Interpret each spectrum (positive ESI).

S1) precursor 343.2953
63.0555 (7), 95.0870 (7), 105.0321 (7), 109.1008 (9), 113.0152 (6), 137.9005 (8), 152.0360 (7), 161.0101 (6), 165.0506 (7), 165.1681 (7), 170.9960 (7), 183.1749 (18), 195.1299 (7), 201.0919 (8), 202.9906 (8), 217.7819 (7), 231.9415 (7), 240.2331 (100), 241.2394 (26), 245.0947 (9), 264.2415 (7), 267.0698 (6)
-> Composition C19H39N2O3+; not identified further. Confidence 0.98. Eluted at 5.1 min.
Annotated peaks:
  240.2331 = C15H30NO+
  183.1749 = C12H23O+
  109.1008 = C8H13+

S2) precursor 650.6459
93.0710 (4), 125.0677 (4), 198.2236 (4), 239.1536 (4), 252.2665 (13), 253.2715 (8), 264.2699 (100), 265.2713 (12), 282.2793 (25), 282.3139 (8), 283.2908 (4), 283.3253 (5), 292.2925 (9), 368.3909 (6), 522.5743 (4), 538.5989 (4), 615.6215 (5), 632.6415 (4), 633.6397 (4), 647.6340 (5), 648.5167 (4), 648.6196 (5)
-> Head-group and chain ions give ceramide: Cer 18:1;O2/24:0, C42H83NO3, [M+H]+. Eluted at 11.2 min.
Annotated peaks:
  282.3139 = C19H40N+
  282.2793 = C18H36NO+
  264.2699 = C18H34N+

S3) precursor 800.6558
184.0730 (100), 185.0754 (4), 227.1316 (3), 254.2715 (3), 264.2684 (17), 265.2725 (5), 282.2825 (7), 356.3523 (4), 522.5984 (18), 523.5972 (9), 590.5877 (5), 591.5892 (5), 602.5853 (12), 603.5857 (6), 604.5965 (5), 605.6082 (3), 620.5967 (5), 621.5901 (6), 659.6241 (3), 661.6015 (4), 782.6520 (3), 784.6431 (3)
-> Lipid: PC O-38:2 (C46H90NO7P, [M+H]+). Eluted at 9.7 min.
Annotated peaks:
  620.5967 = C40H78NO3+
  602.5853 = C40H76NO2+
  591.5892 = C43H75+
  590.5877 = C39H76NO2+
  522.5984 = C36H76N+
  264.2684 = C18H34N+
  184.0730 = C5H15NO4P+

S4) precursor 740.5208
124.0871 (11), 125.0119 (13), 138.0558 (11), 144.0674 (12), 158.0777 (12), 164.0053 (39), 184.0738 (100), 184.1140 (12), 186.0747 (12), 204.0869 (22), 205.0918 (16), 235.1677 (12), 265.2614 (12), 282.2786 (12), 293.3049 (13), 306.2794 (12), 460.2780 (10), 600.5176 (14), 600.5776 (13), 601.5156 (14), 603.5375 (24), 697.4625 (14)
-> Best ion formula, uncertain: C41H75NO8P+. Confidence 0.86. Eluted at 8.0 min.
Annotated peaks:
  697.4625 = C38H68NO8P+•
  603.5375 = C39H71O4+
  601.5156 = C39H69O4+
  306.2794 = C20H36NO+
  282.2786 = C18H36NO+
  235.1677 = C15H23O2+
  204.0869 = C8H14NO5+
  186.0747 = C8H12NO4+
  184.0738 = C5H15NO4P+
  138.0558 = C7H8NO2+

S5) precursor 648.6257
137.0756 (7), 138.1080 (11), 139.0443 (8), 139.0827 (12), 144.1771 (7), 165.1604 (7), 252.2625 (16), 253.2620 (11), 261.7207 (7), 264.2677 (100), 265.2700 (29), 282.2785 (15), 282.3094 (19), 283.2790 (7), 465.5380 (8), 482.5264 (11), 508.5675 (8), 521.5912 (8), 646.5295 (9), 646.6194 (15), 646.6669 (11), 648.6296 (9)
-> ceramide; Cer 18:1;O2/24:1; C42H81NO3; [M+H]+. Double-bond positions are not determined. Eluted at 12.9 min.
Annotated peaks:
  648.6296 = precursor
  482.5264 = C32H68NO+
  465.5380 = C33H69+
  282.2785 = C18H36NO+
  264.2677 = C18H34N+

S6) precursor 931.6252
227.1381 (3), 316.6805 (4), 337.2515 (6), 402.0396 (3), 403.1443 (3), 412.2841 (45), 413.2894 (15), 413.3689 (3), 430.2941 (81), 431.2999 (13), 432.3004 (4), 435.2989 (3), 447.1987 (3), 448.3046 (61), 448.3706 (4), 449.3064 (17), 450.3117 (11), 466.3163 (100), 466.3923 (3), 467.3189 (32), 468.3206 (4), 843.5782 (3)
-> Composition C52H87N2O12+; not identified further. Confidence 1.00. Eluted at 4.7 min.
Annotated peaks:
  466.3163 = C26H44NO6+
  448.3046 = C26H42NO5+
  430.2941 = C26H40NO4+
  412.2841 = C26H38NO3+
  337.2515 = C24H33O+

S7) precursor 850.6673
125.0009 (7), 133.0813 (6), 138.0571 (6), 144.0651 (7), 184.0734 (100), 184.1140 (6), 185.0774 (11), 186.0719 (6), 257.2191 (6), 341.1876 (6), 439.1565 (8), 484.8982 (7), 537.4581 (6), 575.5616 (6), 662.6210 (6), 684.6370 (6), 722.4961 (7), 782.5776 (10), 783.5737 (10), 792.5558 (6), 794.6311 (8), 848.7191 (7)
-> ether phosphatidylcholine; PC O-42:5; C50H92NO7P; [M+H]+. Eluted at 8.6 min.
Annotated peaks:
  684.6370 = C42H87NO3P+
  184.0734 = C5H15NO4P+
  144.0651 = C6H10NO3+

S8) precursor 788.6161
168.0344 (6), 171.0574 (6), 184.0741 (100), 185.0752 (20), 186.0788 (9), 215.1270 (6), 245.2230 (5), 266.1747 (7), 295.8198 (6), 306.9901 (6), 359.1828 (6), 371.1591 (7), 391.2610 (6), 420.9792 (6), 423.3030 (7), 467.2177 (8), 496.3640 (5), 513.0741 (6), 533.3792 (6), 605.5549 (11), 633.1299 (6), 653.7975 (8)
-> [M+H]+ of PC 36:1, C44H86NO8P (rule-based lipid annotation). Eluted at 6.5 min.
Annotated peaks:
  605.5549 = C42H71NO+•
  371.1591 = C18H28O6P+
  266.1747 = C15H24NO3+
  215.1270 = C11H19O4+
  184.0741 = C5H15NO4P+

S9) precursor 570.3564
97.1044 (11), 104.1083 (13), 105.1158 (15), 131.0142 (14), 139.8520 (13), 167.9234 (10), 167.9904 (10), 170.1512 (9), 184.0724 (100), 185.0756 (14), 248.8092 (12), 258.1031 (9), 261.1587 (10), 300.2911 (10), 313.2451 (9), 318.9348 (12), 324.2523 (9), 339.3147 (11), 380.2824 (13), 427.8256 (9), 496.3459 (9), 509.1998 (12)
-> [M+H]+ of LPC 22:5, C30H52NO7P (rule-based lipid annotation). The chain is known only by its carbons and double bonds. Eluted at 6.3 min.
Annotated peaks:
  324.2523 = C19H34NO3+
  300.2911 = C18H38NO2+
  184.0724 = C5H15NO4P+

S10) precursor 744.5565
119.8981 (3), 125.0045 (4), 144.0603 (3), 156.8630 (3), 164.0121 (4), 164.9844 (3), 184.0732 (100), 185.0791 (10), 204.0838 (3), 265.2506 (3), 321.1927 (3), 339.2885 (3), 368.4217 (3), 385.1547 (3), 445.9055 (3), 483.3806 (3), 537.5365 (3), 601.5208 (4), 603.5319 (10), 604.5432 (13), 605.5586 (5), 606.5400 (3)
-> Composition C41H79NO8P+; not identified further. Class: Glycerophospholipids. Confidence 1.00. Eluted at 7.7 min.
Annotated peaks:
  604.5432 = C35H75NO4P+
  603.5319 = C39H71O4+
  601.5208 = C39H69O4+
  184.0732 = C5H15NO4P+

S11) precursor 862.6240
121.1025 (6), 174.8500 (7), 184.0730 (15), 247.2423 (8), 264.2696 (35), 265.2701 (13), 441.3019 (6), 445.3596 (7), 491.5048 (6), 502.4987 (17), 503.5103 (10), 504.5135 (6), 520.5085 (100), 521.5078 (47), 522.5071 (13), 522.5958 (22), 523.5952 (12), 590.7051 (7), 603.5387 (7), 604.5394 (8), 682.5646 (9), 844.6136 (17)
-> Level 3: C46H87NO13 | [M+H]+ | Hex2Cer 18:1;O2/16:0 or isomer. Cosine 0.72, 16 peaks. Eluted at 9.5 min.
Annotated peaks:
  844.6136 = C46H86NO12+ loss of H2O
  682.5646 = C40H76NO7+
  520.5085 = C34H66NO2+
  504.5135 = C34H66NO+
  502.4987 = C34H64NO+
  264.2696 = C18H34N+
  247.2423 = C18H31+

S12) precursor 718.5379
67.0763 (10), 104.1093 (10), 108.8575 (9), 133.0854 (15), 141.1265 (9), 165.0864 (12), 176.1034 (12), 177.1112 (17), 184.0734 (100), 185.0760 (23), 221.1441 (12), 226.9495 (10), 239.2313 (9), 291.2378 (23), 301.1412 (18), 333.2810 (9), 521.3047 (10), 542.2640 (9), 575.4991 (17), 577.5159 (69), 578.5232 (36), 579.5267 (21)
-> Composition C39H77NO8P+; not identified further. Confidence 0.99. Eluted at 6.7 min.
Annotated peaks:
  578.5232 = C33H73NO4P+
  577.5159 = C37H69O4+
  575.4991 = C37H67O4+
  184.0734 = C5H15NO4P+
  141.1265 = C9H17O+

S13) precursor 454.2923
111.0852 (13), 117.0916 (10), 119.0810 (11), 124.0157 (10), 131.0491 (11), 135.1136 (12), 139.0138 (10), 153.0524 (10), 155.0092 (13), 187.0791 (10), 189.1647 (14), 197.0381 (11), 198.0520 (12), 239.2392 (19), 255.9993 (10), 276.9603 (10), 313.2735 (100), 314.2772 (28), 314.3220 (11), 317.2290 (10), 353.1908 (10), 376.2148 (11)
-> Lipid: LPE 16:0 (C21H44NO7P, [M+H]+). Eluted at 6.2 min.
Annotated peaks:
  313.2735 = C19H37O3+
  198.0520 = C5H13NO5P+
  189.1647 = C14H21+
  155.0092 = C3H8O5P+
  131.0491 = C9H7O+
  124.0157 = C2H7NO3P+
  117.0916 = C6H13O2+

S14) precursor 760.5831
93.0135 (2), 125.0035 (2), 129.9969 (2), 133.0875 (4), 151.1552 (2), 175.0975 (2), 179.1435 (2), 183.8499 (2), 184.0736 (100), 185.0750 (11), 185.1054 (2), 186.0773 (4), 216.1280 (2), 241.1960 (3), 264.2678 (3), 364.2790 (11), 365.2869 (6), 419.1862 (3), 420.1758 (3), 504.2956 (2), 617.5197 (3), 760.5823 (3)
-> PC 34:1, C42H82NO8P, [M+H]+; phosphatidylcholine by its class-specific fragments. Only the total of carbons and double bonds is known. Eluted at 6.8 min.
Annotated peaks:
  760.5823 = precursor
  184.0736 = C5H15NO4P+

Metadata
Species named by the depositors: Pseudomonas aeruginosa group
Acquired on: maXis
Health: cystic fibrosis
Material: sputum culture in artificial CF medium
Setting: pH 6.5
Dataset: WinCF pH Experiments
Keywords: cystic fibrosis
